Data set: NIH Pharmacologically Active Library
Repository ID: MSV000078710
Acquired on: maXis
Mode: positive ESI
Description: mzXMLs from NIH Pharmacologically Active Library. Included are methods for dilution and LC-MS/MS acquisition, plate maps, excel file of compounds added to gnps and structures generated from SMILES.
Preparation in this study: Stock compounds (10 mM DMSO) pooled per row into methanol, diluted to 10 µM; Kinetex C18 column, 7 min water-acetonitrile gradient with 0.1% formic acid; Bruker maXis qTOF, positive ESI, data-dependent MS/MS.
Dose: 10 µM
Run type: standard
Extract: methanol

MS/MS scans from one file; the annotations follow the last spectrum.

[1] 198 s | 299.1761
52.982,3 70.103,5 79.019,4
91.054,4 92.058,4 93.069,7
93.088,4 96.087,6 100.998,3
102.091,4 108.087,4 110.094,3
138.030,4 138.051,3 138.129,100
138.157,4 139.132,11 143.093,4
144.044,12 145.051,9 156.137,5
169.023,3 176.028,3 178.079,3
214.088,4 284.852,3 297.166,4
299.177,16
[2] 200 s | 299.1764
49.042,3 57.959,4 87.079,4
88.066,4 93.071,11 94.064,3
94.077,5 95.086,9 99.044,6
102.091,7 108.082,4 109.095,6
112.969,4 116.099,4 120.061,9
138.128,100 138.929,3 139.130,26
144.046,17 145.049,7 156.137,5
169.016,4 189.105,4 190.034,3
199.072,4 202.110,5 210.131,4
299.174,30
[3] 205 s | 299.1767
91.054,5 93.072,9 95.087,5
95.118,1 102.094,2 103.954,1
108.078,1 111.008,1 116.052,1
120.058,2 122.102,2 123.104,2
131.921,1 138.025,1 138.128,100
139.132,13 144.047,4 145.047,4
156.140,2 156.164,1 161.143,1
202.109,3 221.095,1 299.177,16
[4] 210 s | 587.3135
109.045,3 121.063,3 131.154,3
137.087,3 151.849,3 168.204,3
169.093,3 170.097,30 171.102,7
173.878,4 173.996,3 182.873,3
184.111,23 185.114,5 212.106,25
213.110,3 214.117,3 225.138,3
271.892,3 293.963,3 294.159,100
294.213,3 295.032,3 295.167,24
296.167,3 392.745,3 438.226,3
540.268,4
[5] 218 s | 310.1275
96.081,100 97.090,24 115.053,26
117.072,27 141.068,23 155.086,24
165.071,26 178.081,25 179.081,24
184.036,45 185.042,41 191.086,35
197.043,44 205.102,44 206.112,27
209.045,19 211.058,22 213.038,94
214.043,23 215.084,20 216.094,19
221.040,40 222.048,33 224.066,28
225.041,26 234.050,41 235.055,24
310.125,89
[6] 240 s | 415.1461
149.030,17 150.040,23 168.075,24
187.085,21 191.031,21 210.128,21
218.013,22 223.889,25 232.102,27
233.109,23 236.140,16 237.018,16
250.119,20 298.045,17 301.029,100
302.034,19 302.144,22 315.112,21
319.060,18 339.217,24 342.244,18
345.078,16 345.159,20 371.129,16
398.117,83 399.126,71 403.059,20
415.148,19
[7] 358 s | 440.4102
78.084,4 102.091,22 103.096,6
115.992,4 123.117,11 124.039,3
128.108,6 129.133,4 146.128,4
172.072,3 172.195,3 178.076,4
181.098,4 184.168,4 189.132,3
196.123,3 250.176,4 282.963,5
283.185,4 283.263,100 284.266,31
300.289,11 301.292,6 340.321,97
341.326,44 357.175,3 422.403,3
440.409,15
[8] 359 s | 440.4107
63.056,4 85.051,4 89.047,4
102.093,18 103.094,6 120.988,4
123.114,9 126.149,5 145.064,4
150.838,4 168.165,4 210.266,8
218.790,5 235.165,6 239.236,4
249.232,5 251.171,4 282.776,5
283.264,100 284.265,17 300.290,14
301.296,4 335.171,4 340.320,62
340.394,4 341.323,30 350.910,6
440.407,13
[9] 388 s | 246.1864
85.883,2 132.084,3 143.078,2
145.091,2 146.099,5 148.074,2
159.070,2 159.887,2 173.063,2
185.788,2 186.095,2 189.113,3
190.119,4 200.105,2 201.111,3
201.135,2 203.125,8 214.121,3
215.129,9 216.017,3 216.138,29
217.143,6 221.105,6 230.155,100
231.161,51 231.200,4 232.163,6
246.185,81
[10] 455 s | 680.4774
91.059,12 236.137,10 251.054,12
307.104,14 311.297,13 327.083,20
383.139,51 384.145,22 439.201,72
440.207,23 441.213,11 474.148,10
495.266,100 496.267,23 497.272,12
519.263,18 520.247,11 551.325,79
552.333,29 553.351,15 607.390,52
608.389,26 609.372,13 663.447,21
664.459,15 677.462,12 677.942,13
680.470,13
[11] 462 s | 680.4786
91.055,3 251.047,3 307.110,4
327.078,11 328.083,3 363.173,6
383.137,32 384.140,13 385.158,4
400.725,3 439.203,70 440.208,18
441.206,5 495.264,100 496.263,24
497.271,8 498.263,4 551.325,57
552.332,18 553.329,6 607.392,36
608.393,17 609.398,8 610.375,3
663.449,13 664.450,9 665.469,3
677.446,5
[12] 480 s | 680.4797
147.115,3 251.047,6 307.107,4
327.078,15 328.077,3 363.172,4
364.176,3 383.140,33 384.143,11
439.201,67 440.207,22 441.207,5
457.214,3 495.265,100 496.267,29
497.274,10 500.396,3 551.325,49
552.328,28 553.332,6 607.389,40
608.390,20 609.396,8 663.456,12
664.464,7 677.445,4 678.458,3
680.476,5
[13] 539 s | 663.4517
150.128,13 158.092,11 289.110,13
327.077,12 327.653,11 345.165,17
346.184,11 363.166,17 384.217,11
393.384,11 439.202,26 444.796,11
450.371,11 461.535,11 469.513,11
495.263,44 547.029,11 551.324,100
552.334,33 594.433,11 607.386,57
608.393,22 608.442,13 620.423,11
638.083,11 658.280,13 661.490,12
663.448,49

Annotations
1 (299.1761): Ion formula C18H23N2O2+; adduct and structure open. Likely class: Indoles and derivatives. Estimated probability 1.00.
Annotated peaks: 299.177 = precursor | 214.088 = C13H12NO2+ | 156.137 = C9H18NO+ | 144.044 = C9H6NO+ | 138.129 = C9H16N+ | 93.069 = C7H9+ | 79.019 = C5H3O+
2 (299.1764): Ion formula C18H23N2O2+; adduct and structure open. Likely class: Indoles and derivatives.
Annotated peaks: 299.174 = precursor | 156.137 = C9H18NO+ | 138.128 = C9H16N+ | 102.091 = C5H12NO+ | 99.044 = C5H7O2+ | 95.086 = C7H11+ | 93.071 = C7H9+
3 (299.1767): Ion formula C18H23N2O2+; adduct and structure open. Likely class: Indoles and derivatives. Estimated probability 1.00.
Annotated peaks: 299.177 = precursor | 138.128 = C9H16N+ | 95.087 = C7H11+ | 91.054 = C7H7+
4 (587.3135): Ion formula C36H39N6O2+; adduct and structure open. Likely class: Indoles and derivatives. Estimated probability 0.96.
Annotated peaks: 294.159 = C18H20N3O+ | 212.106 = C14H14NO+ | 184.111 = C13H14N+ | 170.097 = C12H12N+
5 (310.1275): Ion C19H20NOS+, likely [M+H]+ of C19H19NOS; structure open.
Structure candidates for C19H19NOS [M+H]+, most likely first: Ketotifen, CN1CCC(=C2c3ccccc3CC(=O)c3sccc32)CC1: 30% | CN1CCC(=C2c3ccccc3C(O)=Cc3ccsc32)CC1: 6% | 9-(1-methylpiperidin-4-ylidene)thioxanthene 10-oxide, CN1CCC(=C2c3ccccc3S(=O)c3ccccc32)CC1: 5% | other: 59%
Annotated peaks: 310.125 = precursor | 235.055 = C16H11S+ | 221.040 = C15H9S+ | 215.084 = C17H11+ | 213.038 = C13H9OS+ | 211.058 = C14H11S+ | 197.043 = C13H9S+ | 191.086 = C15H11+ | 185.042 = C12H9S+ | 155.086 = C12H11+ | 141.068 = C11H9+ | 117.072 = C6H13S+ | 115.053 = C9H7+ | 96.081 = C6H10N+
6 (415.1461): flecainide, O=C(NCC1CCCCN1)c1cc(OCC(F)(F)F)ccc1OCC(F)(F)F; C17H20F6N2O3, [M+H]+. No standard was run.
Structure candidates for C17H20F6N2O3 [M+H]+, most likely first: flecainide, O=C(NCC1CCCCN1)c1cc(OCC(F)(F)F)ccc1OCC(F)(F)F: 100% | other: 0%
Annotated peaks: 415.148 = precursor | 398.117 = C17H18F6NO3+ | 345.159 = C17H21F4N2O+ | 301.029 = C11H7F6O3+ (*C(=O)c1cc(OCC(F)(F)F)ccc1OCC(F)(F)F) | 237.018 = C9H5F4O3+ | 187.085 = C11H11N2O+
7 (440.4102): Ion C27H54NO3+, likely [M+H]+ of C27H53NO3; structure open. Likely class: Fatty Acyls. Estimated probability 0.94.
Structure candidates for C27H53NO3 [M+H]+, most likely first: CCCCCCCCCCCCCCCC(=O)OCCN1C(C)(C)CC(O)CC1(C)C (in silico): 21% | other: 79%
Annotated peaks: 440.409 = precursor | 340.321 = C21H42NO2+ | 300.289 = C18H38NO2+ | 283.263 = C18H35O2+ | 128.108 = C7H14NO+ | 123.117 = C9H15+ | 102.091 = C5H12NO+
8 (440.4107): Ion C27H54NO3+, likely [M+H]+ of C27H53NO3; structure open. Estimated probability 0.92.
Structure candidates for C27H53NO3 [M+H]+, most likely first: CCCCCCCCCCCCCCCC(=O)OCCN1C(C)(C)CC(O)CC1(C)C (in silico): 21% | other: 79%
Annotated peaks: 440.407 = precursor | 340.394 = C23H50N+ | 340.320 = C21H42NO2+ | 300.290 = C18H38NO2+ | 283.264 = C18H35O2+ | 239.236 = C16H31O+
9 (246.1864): Ion C16H24NO+, likely [M+H]+ of C16H23NO; structure open. Estimated probability 0.91.
Structure candidates for C16H23NO [M+H]+, most likely first: 5,7-ditert-butyl-2-methyl-1,3-benzoxazole, Cc1nc2cc(C(C)(C)C)cc(C(C)(C)C)c2o1: 33% | 6,8-ditert-butyl-2H-pyrano[2,3-c]pyridine, CC(C)(C)c1cc2c(c(C(C)(C)C)n1)OCC=C2: 4% | other: 63%
Annotated peaks: 246.185 = precursor | 230.155 = C15H20NO+ | 216.138 = C14H18NO+
10 (680.4774): Ion formula C42H67NO4P+; adduct and structure open. Likely class: Organic phosphoric acids and derivatives. Estimated probability 0.94.
Annotated peaks: 663.447 = C42H64O4P+ | 608.389 = C37H55NO4P+ | 607.390 = C38H56O4P+ | 551.325 = C34H48O4P+ | 495.266 = C30H40O4P+ | 439.201 = C26H32O4P+ | 383.139 = C22H24O4P+
11 (680.4786): Ion formula C42H67NO4P+; adduct and structure open. Likely class: Organic phosphoric acids and derivatives.
Annotated peaks: 664.450 = C41H63NO4P+ | 663.449 = C42H64O4P+ | 607.392 = C38H56O4P+ | 551.325 = C34H48O4P+ | 496.263 = C29H39NO4P+ | 495.264 = C30H40O4P+ | 439.203 = C26H32O4P+ | 385.158 = C22H26O4P+ | 383.137 = C22H24O4P+
12 (680.4797): Ion formula C42H67NO4P+; adduct and structure open.
Annotated peaks: 680.476 = precursor | 663.456 = C42H64O4P+ | 607.389 = C38H56O4P+ | 552.328 = C33H47NO4P+ | 551.325 = C34H48O4P+ | 495.265 = C30H40O4P+ | 439.201 = C26H32O4P+ | 383.140 = C22H24O4P+ | 307.107 = C16H20O4P+
13 (663.4517): Ion formula C42H64O4P+; adduct and structure open.
Structure candidates for C42H63O4P [M+H]+, most likely first: Tris(2,4-di-tert-butylphenyl)phosphate, CC(C)(C)c1ccc(OP(=O)(Oc2ccc(C(C)(C)C)cc2C(C)(C)C)Oc2ccc(C(C)(C)C)cc2C(C)(C)C)c(C(C)(C)C)c1: 43% | tris(2,6-ditert-butylphenyl) phosphate, CC(C)(C)c1cccc(C(C)(C)C)c1OP(=O)(Oc1c(C(C)(C)C)cccc1C(C)(C)C)Oc1c(C(C)(C)C)cccc1C(C)(C)C: 4% | tris(2,5-ditert-butylphenyl) phosphate, CC(C)(C)c1ccc(C(C)(C)C)c(OP(=O)(Oc2cc(C(C)(C)C)ccc2C(C)(C)C)Oc2cc(C(C)(C)C)ccc2C(C)(C)C)c1: 3% | other: 50%
Annotated peaks: 663.448 = precursor | 607.386 = C38H56O4P+ | 551.324 = C34H48O4P+ | 495.263 = C30H40O4P+ | 439.202 = C26H32O4P+ | 345.165 = C27H21+
